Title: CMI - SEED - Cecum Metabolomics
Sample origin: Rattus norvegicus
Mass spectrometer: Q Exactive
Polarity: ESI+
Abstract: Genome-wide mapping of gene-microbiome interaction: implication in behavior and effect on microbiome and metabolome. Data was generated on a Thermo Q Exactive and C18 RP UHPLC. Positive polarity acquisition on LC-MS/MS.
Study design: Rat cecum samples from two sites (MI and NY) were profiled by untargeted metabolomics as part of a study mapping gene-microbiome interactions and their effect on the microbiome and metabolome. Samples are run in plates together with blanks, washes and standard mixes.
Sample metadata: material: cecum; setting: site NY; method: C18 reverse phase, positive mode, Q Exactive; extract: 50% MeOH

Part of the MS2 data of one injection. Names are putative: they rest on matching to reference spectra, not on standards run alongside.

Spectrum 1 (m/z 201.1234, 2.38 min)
1) ion at 60.045, 14 "C2H6NO+"
2) ion at 72.081, 100 "C4H10N+"
3) ion at 74.060, 15 "C3H8NO+"
4) ion at 75.002, 3
5) ion at 78.973, 3
6) ion at 86.096, 51 "C5H12N+"
7) ion at 87.055, 5 "C3H7N2O+"
8) ion at 102.055, 6 "C4H8NO2+"
9) ion at 128.107, 36 "C7H14NO+"
10) ion at 138.091, 4 "C8H12NO+"
11) ion at 156.102, 4 "C8H14NO2+"
12) ion at 173.128, 31 "C8H17N2O2+"
13) ion at 188.016, 4
Call: Composition C9H17N2O3+; not identified further.

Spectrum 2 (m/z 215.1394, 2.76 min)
1) ion at 70.065, 100 "C4H8N+"
2) ion at 72.081, 10 "C4H10N+"
3) ion at 74.060, 6 "C3H8NO+"
4) ion at 84.960, 27
5) ion at 86.097, 73 "C5H12N+"
6) ion at 117.951, 5
7) ion at 142.123, 9 "C8H16NO+"
8) ion at 156.081, 7
9) ion at 157.026, 9
10) ion at 158.928, 6
11) ion at 176.938, 19
12) ion at 186.922, 5
13) ion at 187.145, 6 "C9H19N2O2+"
14) ion at 215.140, 21 "precursor"
Call: C10H19N2O3+; most likely C10H18N2O3 as [M+H]+. No structure assigned. Likely class: Carboxylic acids and derivatives.

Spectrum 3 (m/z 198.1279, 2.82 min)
1) ion at 72.081, 25 "C4H10N+"
2) ion at 74.097, 14
3) ion at 91.054, 100 "C7H7+"
4) ion at 92.058, 3
5) ion at 104.105, 2
6) ion at 174.985, 14
7) ion at 181.101, 4
8) ion at 198.128, 9 "precursor"
Call: Composition C14H16N+; not identified further. Likely class: Benzene and substituted derivatives.

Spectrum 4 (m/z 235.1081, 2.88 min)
1) ion at 56.010, 6
2) ion at 77.974, 6
3) ion at 120.081, 7 "C8H10N+"
4) ion at 127.095, 7
5) ion at 130.085, 8 "C6H12NO2+"
6) ion at 191.081, 49 "C10H11N2O2+"
7) ion at 217.098, 79 "C12H13N2O2+"
8) ion at 235.109, 100 "precursor"
Call: C12H15N2O3+; most likely C12H14N2O3 as [M+H]+. No structure assigned.

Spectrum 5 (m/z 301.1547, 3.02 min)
1) ion at 74.024, 9 "C2H4NO2+"
2) ion at 80.948, 7
3) ion at 86.097, 31 "C5H12N+"
4) ion at 130.066, 35 "C9H8N+"
5) ion at 144.081, 100 "C10H10N+"
6) ion at 170.061, 22 "C11H8NO+"
7) ion at 180.037, 5
8) ion at 301.153, 11 "precursor"
Call: Composition C17H21N2O3+; not identified further.

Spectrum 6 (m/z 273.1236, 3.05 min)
1) ion at 84.081, 89 "C5H10N+"
2) ion at 127.067, 4
3) ion at 127.855, 4
4) ion at 139.147, 4
5) ion at 148.076, 17 "C9H10NO+"
6) ion at 157.144, 5
7) ion at 162.055, 30 "C9H8NO2+"
8) ion at 208.759, 4
9) ion at 273.124, 100 "precursor"
Call: Composition C15H17N2O3+; not identified further.
Ranked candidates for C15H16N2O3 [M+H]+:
N-(2-oxochromen-6-yl)piperidine-2-carboxamide, O=C(Nc1ccc2oc(=O)ccc2c1)C1CCCCN1 0.10
other 0.90

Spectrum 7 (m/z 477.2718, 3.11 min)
1) ion at 70.065, 7 "C4H8N+"
2) ion at 86.097, 31 "C5H12N+"
3) ion at 101.071, 7 "C4H9N2O+"
4) ion at 116.071, 74 "C5H10NO2+"
5) ion at 120.081, 80 "C8H10N+"
6) ion at 187.144, 100 "C9H19N2O2+"
7) ion at 215.139, 60 "C10H19N2O3+"
8) ion at 218.189, 6
9) ion at 263.139, 78 "C14H19N2O3+"
10) ion at 352.996, 6
11) ion at 362.205, 6
12) ion at 438.801, 6
Call: C24H37N4O6+; most likely C24H36N4O6 as [M+H]+. No structure assigned. Likely class: Polypeptides.
Ranked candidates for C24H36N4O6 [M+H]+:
CCC(C)C(NC(=O)C(N)C(C)O)C(=O)NC(Cc1ccccc1)C(=O)N1CCCC1C(=O)O (in silico) 0.19
CC(C)CC(NC(=O)C(N)C(C)O)C(=O)NC(Cc1ccccc1)C(=O)N1CCCC1C(=O)O (in silico) 0.03
other 0.78

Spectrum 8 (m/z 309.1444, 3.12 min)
1) ion at 71.086, 22 "C5H11+"
2) ion at 81.070, 1
3) ion at 86.096, 1
4) ion at 99.080, 11 "C6H11O+"
5) ion at 99.992, 1
6) ion at 121.040, 2 "C6H5N2O+"
7) ion at 126.091, 1 "C7H12NO+"
8) ion at 131.909, 1
9) ion at 139.050, 29 "C6H7N2O2+"
10) ion at 262.324, 1
11) ion at 273.122, 1 "C15H17N2O3+"
12) ion at 276.326, 1
13) ion at 291.134, 9 "C15H19N2O4+"
14) ion at 309.144, 100 "precursor"
Call: C15H21N2O5+; most likely C15H20N2O5 as [M+H]+. No structure assigned.

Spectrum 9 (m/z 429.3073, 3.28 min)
1) ion at 86.096, 100 "C5H12N+"
2) ion at 87.100, 3
3) ion at 88.121, 2
4) ion at 123.044, 4
5) ion at 132.102, 9 "C6H14NO2+"
6) ion at 144.017, 2
7) ion at 157.134, 5 "C8H17N2O+"
8) ion at 185.129, 3
9) ion at 199.180, 55 "C11H23N2O+"
10) ion at 200.184, 3
11) ion at 203.139, 15 "C9H19N2O3+"
12) ion at 227.175, 24 "C12H23N2O2+"
13) ion at 262.742, 2
Call: C21H41N4O5+; most likely C21H40N4O5 as [M+H]+. No structure assigned.

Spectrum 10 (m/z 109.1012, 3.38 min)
1) ion at 55.055, 5 "C4H7+"
2) ion at 67.055, 100 "C5H7+"
3) ion at 69.070, 3
4) ion at 72.937, 3
5) ion at 79.054, 11 "C6H7+"
6) ion at 81.070, 34 "C6H9+"
7) ion at 87.004, 26
8) ion at 96.009, 2
9) ion at 107.086, 5
10) ion at 109.101, 86 "precursor"
Call: Composition C8H13+; not identified further.

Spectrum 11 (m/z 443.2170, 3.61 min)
1) ion at 145.028, 23 "C9H5O2+"
2) ion at 177.055, 100 "C10H9O3+"
3) ion at 178.059, 5
4) ion at 250.143, 6 "C14H20NO3+"
5) ion at 267.170, 38 "C14H23N2O3+"
6) ion at 394.294, 4
Call: Composition C24H31N2O6+; not identified further.

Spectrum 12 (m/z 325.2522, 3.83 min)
1) ion at 63.971, 5
2) ion at 65.897, 5
3) ion at 95.086, 9 "C7H11+"
4) ion at 106.924, 7
5) ion at 107.086, 7 "C8H11+"
6) ion at 109.101, 12 "C8H13+"
7) ion at 147.117, 14 "C11H15+"
8) ion at 157.101, 9 "C12H13+"
9) ion at 229.161, 7
10) ion at 245.221, 7
11) ion at 292.198, 7
12) ion at 307.242, 39 "C23H31+"
13) ion at 325.251, 100 "precursor"
Call: Composition C23H33O+; not identified further.
Ranked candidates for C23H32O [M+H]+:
C=C1C=C2C(C)=CC3C(CCC4(C)C(C)C(=O)CCC34)C2(C)CC1 0.08
CC(C=CC1=C(C=CC2=C(C)CCCC2(C)C)CCCC1)=CC=O 0.04
CC(C=CC1=C(C)CCCC1(C)C)=C1CCCC(=CC=O)C2CC12 0.04
other 0.84

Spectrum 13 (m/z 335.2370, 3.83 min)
1) ion at 53.973, 4
2) ion at 59.929, 4
3) ion at 65.006, 4
4) ion at 123.080, 5 "C8H11O+"
5) ion at 135.116, 5 "C10H15+"
6) ion at 157.102, 5 "C12H13+"
7) ion at 209.132, 19 "C16H17+"
8) ion at 211.149, 8 "C16H19+"
9) ion at 225.164, 6 "C17H21+"
10) ion at 261.163, 6
11) ion at 307.242, 9 "C23H31+"
12) ion at 317.227, 17 "C24H29+"
13) ion at 329.826, 5
14) ion at 335.237, 100 "precursor"
Call: Tentative composition C24H31O+.

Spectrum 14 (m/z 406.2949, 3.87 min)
1) ion at 81.070, 2 "C6H9+"
2) ion at 85.873, 2
3) ion at 133.101, 2 "C10H13+"
4) ion at 135.117, 2 "C10H15+"
5) ion at 145.102, 2 "C11H13+"
6) ion at 147.117, 1
7) ion at 161.133, 2 "C12H17+"
8) ion at 175.112, 2 "C12H15O+"
9) ion at 185.133, 1
10) ion at 353.249, 2
11) ion at 370.270, 4
12) ion at 388.284, 38 "C24H38NO3+"
13) ion at 389.288, 2
14) ion at 406.295, 100 "precursor"
Call: C24H40NO4+; most likely C24H39NO4 as [M+H]+. No structure assigned.
Ranked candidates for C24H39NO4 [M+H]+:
CC(CCC(=O)O)C1CCC2C3NC(=O)CC4CC(O)CCC4(C)C3CCC12C 0.14
CC(CCC(=O)O)C1CCC2C3C(=NO)CC4CC(O)CCC4(C)C3CCC12C 0.10
CC(CCC(=O)O)C1CCC2C3CCC4CC(O)CCC4(C)C3CC(=O)NC12C 0.04
other 0.72

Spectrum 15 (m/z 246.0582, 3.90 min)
1) ion at 159.081, 4 "C11H11O+"
2) ion at 163.910, 3
3) ion at 173.084, 5
4) ion at 203.054, 3
5) ion at 204.048, 19 "C11H10NOS+"
6) ion at 212.071, 22 "C13H10NO2+"
7) ion at 213.078, 6 "C13H11NO2+•"
8) ion at 224.839, 3
9) ion at 228.048, 53 "C13H10NOS+"
10) ion at 229.052, 3
11) ion at 246.058, 100 "precursor"
Call: C13H12NO2S+; most likely C13H11NO2S as [M+H]+. No structure assigned.

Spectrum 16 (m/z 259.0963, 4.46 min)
1) ion at 64.039, 4
2) ion at 78.051, 3
3) ion at 121.065, 55 "C8H9O+"
4) ion at 137.059, 7 "C8H9O2+"
5) ion at 149.060, 100 "C9H9O2+"
6) ion at 150.062, 5
7) ion at 152.167, 4
8) ion at 165.054, 18 "C9H9O3+"
9) ion at 203.208, 5
10) ion at 213.091, 5 "C14H13O2+"
11) ion at 221.950, 4
12) ion at 224.124, 7
13) ion at 259.098, 7 "precursor"
Call: Composition C15H15O4+; not identified further. Likely class: Stilbenes.

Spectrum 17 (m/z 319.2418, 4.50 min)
1) ion at 81.070, 5 "C6H9+"
2) ion at 95.086, 5 "C7H11+"
3) ion at 107.085, 6 "C8H11+"
4) ion at 121.101, 6 "C9H13+"
5) ion at 159.117, 12 "C12H15+"
6) ion at 185.132, 6 "C14H17+"
7) ion at 197.132, 5 "C15H17+"
8) ion at 209.132, 14 "C16H17+"
9) ion at 211.148, 9 "C16H19+"
10) ion at 223.148, 17 "C17H19+"
11) ion at 237.164, 8 "C18H21+"
12) ion at 249.164, 5 "C19H21+"
13) ion at 263.179, 12 "C20H23+"
14) ion at 319.242, 100 "precursor"
Call: Composition C24H31+; not identified further. Another ion of the same compound would help confirm this.

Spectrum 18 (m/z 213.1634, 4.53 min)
1) ion at 81.070, 3 "C6H9+"
2) ion at 88.076, 3
3) ion at 95.085, 2 "C7H11+"
4) ion at 105.070, 4 "C8H9+"
5) ion at 117.070, 8 "C9H9+"
6) ion at 119.086, 3 "C9H11+"
7) ion at 131.086, 6 "C10H11+"
8) ion at 143.085, 9 "C11H11+"
9) ion at 145.101, 3 "C11H13+"
10) ion at 157.102, 20 "C12H13+"
11) ion at 171.117, 14 "C13H15+"
12) ion at 185.132, 3 "C14H17+"
13) ion at 195.117, 3
14) ion at 213.164, 100 "precursor"
Call: Composition C16H21+; not identified further.

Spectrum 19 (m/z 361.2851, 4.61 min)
1) ion at 67.055, 26 "C5H7+"
2) ion at 72.081, 93 "C4H10N+"
3) ion at 81.070, 27 "C6H9+"
4) ion at 147.081, 40 "C10H11O+"
5) ion at 151.075, 23 "C9H11O2+"
6) ion at 163.075, 22 "C10H11O2+"
7) ion at 175.076, 13 "C11H11O2+"
8) ion at 175.112, 9 "C12H15O+"
9) ion at 227.180, 10 "C17H23+"
10) ion at 245.190, 13 "C17H25O+"
11) ion at 273.185, 24 "C18H25O2+"
12) ion at 290.211, 13 "C18H28NO2+"
13) ion at 344.260, 75 "C22H34NO2+"
14) ion at 361.285, 100 "precursor"
Call: Composition C22H37N2O2+; not identified further.

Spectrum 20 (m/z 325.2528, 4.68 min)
1) ion at 95.086, 8 "C7H11+"
2) ion at 107.086, 7 "C8H11+"
3) ion at 133.101, 6 "C10H13+"
4) ion at 135.117, 15 "C10H15+"
5) ion at 145.101, 9 "C11H13+"
6) ion at 147.117, 29 "C11H15+"
7) ion at 149.133, 5 "C11H17+"
8) ion at 159.117, 8 "C12H15+"
9) ion at 161.133, 18 "C12H17+"
10) ion at 185.132, 5 "C14H17+"
11) ion at 211.149, 9 "C16H19+"
12) ion at 307.241, 33 "C23H31+"
13) ion at 308.245, 7
14) ion at 325.252, 100 "precursor"
Call: Composition C23H33O+; not identified further.
Ranked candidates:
CC12CCC(O)CC1=CCC1C2CCC2(C)C1CC1CCCC(=O)C12 as [M+H-H2O]+ 0.06
CC12CCC(O)CC1CCC1C2CCC23CC4CC4C(=O)C2CCC13 as [M+H-H2O]+ 0.05
CC12CCC3C(C(=O)CC4CC(O)CCC43C)C1CCC2CCCC=O as [M+H-2H2O]+ 0.03
other 0.86

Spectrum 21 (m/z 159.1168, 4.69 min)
1) ion at 67.055, 3 "C5H7+"
2) ion at 91.054, 3 "C7H7+"
3) ion at 93.070, 1 "C7H9+"
4) ion at 102.092, 3
5) ion at 105.070, 6 "C8H9+"
6) ion at 117.070, 13 "C9H9+"
7) ion at 119.085, 3 "C9H11+"
8) ion at 129.070, 2 "C10H9+"
9) ion at 130.078, 1
10) ion at 131.086, 18 "C10H11+"
11) ion at 132.089, 1
12) ion at 144.093, 12 "C11H12+•"
13) ion at 157.101, 2
14) ion at 159.117, 100 "precursor"
Call: Composition C12H15+; not identified further.

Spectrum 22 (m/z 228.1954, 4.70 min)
1) ion at 67.055, 14 "C5H7+"
2) ion at 81.070, 37 "C6H9+"
3) ion at 83.086, 36 "C6H11+"
4) ion at 95.086, 100 "C7H11+"
5) ion at 97.101, 12 "C7H13+"
6) ion at 109.101, 36 "C8H13+"
7) ion at 119.086, 16 "C9H11+"
8) ion at 133.101, 33 "C10H13+"
9) ion at 135.116, 11 "C10H15+"
10) ion at 143.086, 11
11) ion at 175.148, 36 "C13H19+"
12) ion at 185.133, 13
13) ion at 210.185, 37 "C13H24NO+"
14) ion at 211.149, 11
Call: Composition C13H26NO2+; not identified further.

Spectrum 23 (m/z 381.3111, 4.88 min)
1) ion at 69.070, 17 "C5H9+"
2) ion at 72.081, 37 "C4H10N+"
3) ion at 151.076, 8 "C9H11O2+"
4) ion at 163.075, 7 "C10H11O2+"
5) ion at 256.958, 4
6) ion at 257.192, 4
7) ion at 275.201, 17
8) ion at 292.227, 27 "C18H30NO2+"
9) ion at 346.274, 43 "C22H36NO2+"
10) ion at 350.325, 4
11) ion at 363.301, 100 "C22H39N2O2+"
12) ion at 364.306, 14
13) ion at 379.104, 5
14) ion at 381.312, 26 "precursor"
Call: C22H41N2O3+; most likely C22H40N2O3 as [M+H]+. No structure assigned.

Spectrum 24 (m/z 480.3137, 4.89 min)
1) ion at 75.027, 100 "C3H7S+"
2) ion at 95.086, 64 "C7H11+"
3) ion at 109.101, 36 "C8H13+"
4) ion at 157.101, 45 "C12H13+"
5) ion at 159.117, 35 "C12H15+"
6) ion at 223.149, 31 "C17H19+"
7) ion at 269.190, 35 "C19H25O+"
8) ion at 307.242, 95
9) ion at 325.252, 63 "C23H33O+"
10) ion at 335.236, 93 "C24H31O+"
11) ion at 353.247, 69 "C24H33O2+"
12) ion at 444.293, 36 "C27H42NO2S+"
13) ion at 462.306, 46 "C27H44NO3S+"
14) ion at 480.315, 69 "precursor"
Call: C27H46NO4S+; most likely C27H45NO4S as [M+H]+. No structure assigned. Likely class: Steroids and steroid derivatives.
Ranked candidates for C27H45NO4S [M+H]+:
CSCCNC(=O)C=CC(C)C1CCC2C3C(O)C(O)C4CC(O)CCC4(C)C3CCC12C (in silico) 0.11
CSCCNC(=O)CC=C(C)C1CCC2C3C(O)CC4CC(O)CCC4(C)C3CC(O)C12C (in silico) 0.04
other 0.85

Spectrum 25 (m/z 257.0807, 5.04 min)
1) ion at 103.054, 3 "C8H7+"
2) ion at 107.049, 2 "C7H7O+"
3) ion at 131.049, 44 "C9H7O+"
4) ion at 132.052, 2
5) ion at 139.915, 2
6) ion at 140.068, 13
7) ion at 151.040, 2 "C8H7O3+"
8) ion at 153.018, 57 "C7H5O4+"
9) ion at 173.060, 2 "C11H9O2+"
10) ion at 257.081, 100 "precursor"
Call: Level 2: Pinocembrin | C15H12O4 | [M+H]+ | O=C1CC(c2ccccc2)Oc2cc(O)cc(O)c21. Belongs to Phenylpropanoids and polyketides / Flavonoids.

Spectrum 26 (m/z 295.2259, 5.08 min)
1) ion at 67.054, 7 "C5H7+"
2) ion at 69.070, 9 "C5H9+"
3) ion at 81.070, 11 "C6H9+"
4) ion at 83.086, 7 "C6H11+"
5) ion at 95.086, 11 "C7H11+"
6) ion at 107.086, 7 "C8H11+"
7) ion at 121.101, 7 "C9H13+"
8) ion at 123.044, 100 "C7H7O2+"
9) ion at 135.117, 9 "C10H15+"
10) ion at 137.096, 11 "C9H13O+"
11) ion at 277.180, 29
12) ion at 277.216, 8 "C18H29O2+"
13) ion at 281.166, 6
14) ion at 295.225, 9 "precursor"
Call: Composition C18H31O3+; not identified further.

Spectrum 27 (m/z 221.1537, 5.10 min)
1) ion at 81.070, 17 "C6H9+"
2) ion at 93.070, 17 "C7H9+"
3) ion at 95.086, 10 "C7H11+"
4) ion at 105.070, 18 "C8H9+"
5) ion at 107.086, 40 "C8H11+"
6) ion at 119.086, 19 "C9H11+"
7) ion at 133.101, 11 "C10H13+"
8) ion at 159.117, 16 "C12H15+"
9) ion at 161.133, 100 "C12H17+"
10) ion at 165.091, 10 "C10H13O2+"
11) ion at 175.148, 11 "C13H19+"
12) ion at 185.133, 18 "C14H17+"
13) ion at 203.143, 33 "C14H19O+"
14) ion at 221.154, 50 "precursor"
Call: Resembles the [M+H-H2O]+ spectrum of Walleminone (C=C1CC(O)C(O)C(C)C(=O)CC2C1CC2(C)C, m/z 235.1693); the precursor differs by -CH2. Ion formula C14H21O2+. The formula is firmer than the structure.

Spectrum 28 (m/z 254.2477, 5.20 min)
1) ion at 72.990, 2
2) ion at 86.060, 14 "C4H8NO+"
3) ion at 100.076, 30 "C5H10NO+"
4) ion at 102.906, 3
5) ion at 183.831, 3
6) ion at 184.124, 3
7) ion at 254.248, 100 "precursor"
Call: Composition C16H32NO+; not identified further.

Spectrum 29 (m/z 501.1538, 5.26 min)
1) ion at 107.049, 100 "C7H7O+"
2) ion at 151.039, 8 "C8H7O3+"
3) ion at 165.019, 4 "C8H5O4+"
4) ion at 177.019, 5 "C9H5O4+"
5) ion at 183.029, 6 "C8H7O5+"
6) ion at 195.028, 29 "C9H7O5+"
7) ion at 245.082, 4
8) ion at 255.066, 6 "C15H11O4+"
9) ion at 259.059, 7 "C14H11O5+"
10) ion at 271.060, 17 "C15H11O5+"
11) ion at 301.070, 7 "C16H13O6+"
12) ion at 313.071, 28 "C17H13O6+"
13) ion at 395.113, 7 "C22H19O7+"
14) ion at 407.113, 22 "C23H19O7+"
Call: C29H25O8+; most likely C29H24O8 as [M+H]+. No structure assigned. Likely class: Diarylheptanoids.
Ranked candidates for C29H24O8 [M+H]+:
gericudranin D, O=C1c2c(O)c(Cc3ccc(O)cc3)c(O)c(Cc3ccc(O)cc3)c2OC(c2ccc(O)cc2)C1O 0.13
other 0.87

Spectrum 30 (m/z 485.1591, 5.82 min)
1) ion at 107.049, 47 "C7H7O+"
2) ion at 121.065, 20 "C8H9O+"
3) ion at 165.019, 29 "C8H5O4+"
4) ion at 177.019, 34 "C9H5O4+"
5) ion at 183.030, 22
6) ion at 195.029, 100 "C9H7O5+"
7) ion at 253.051, 7
8) ion at 271.059, 35 "C15H11O5+"
9) ion at 273.077, 11 "C15H13O5+"
10) ion at 285.075, 61 "C16H13O5+"
11) ion at 289.070, 7 "C15H13O6+"
12) ion at 297.076, 89 "C17H13O5+"
13) ion at 379.118, 46 "C22H19O6+"
14) ion at 391.118, 72 "C23H19O6+"
Call: C29H25O7+; most likely C29H24O7 as [M+H]+. No structure assigned. Likely class: Diarylheptanoids.

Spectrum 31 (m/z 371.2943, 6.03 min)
1) ion at 81.070, 30 "C6H9+"
2) ion at 95.085, 33 "C7H11+"
3) ion at 107.086, 27 "C8H11+"
4) ion at 115.075, 27 "C6H11O2+"
5) ion at 119.086, 22 "C9H11+"
6) ion at 121.101, 23 "C9H13+"
7) ion at 133.101, 34 "C10H13+"
8) ion at 135.117, 32 "C10H15+"
9) ion at 147.117, 25 "C11H15+"
10) ion at 149.133, 33 "C11H17+"
11) ion at 161.133, 58 "C12H17+"
12) ion at 163.148, 24 "C12H19+"
13) ion at 175.148, 24 "C13H19+"
14) ion at 371.294, 100 "precursor"
Call: Composition C25H39O2+; not identified further.

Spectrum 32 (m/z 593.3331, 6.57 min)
1) ion at 71.094, 2
2) ion at 91.932, 2
3) ion at 180.102, 65 "C10H14NO2+"
4) ion at 273.159, 4 "C16H21N2O2+"
5) ion at 300.048, 3
6) ion at 301.155, 100 "C17H21N2O3+"
7) ion at 302.157, 11
8) ion at 411.504, 3
Call: Composition C33H45N4O6+; not identified further. Likely class: Tetrapyrroles and derivatives.

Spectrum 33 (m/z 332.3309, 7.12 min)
1) ion at 58.066, 21 "C3H8N+"
2) ion at 91.054, 49 "C7H7+"
3) ion at 123.012, 5
4) ion at 167.969, 6
5) ion at 194.193, 5
6) ion at 240.268, 37 "C16H34N+"
7) ion at 332.331, 100 "precursor"
Call: Composition C23H42N+; not identified further. Likely class: Benzene and substituted derivatives.

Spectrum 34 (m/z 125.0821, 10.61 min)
1) ion at 60.020, 1
2) ion at 83.061, 2 "C4H7N2+"
3) ion at 84.045, 5
4) ion at 84.056, 9 "C3H6N3+"
5) ion at 116.972, 1
6) ion at 125.082, 100 "precursor"
Call: Composition C5H9N4+; not identified further. Likely class: Diazines.
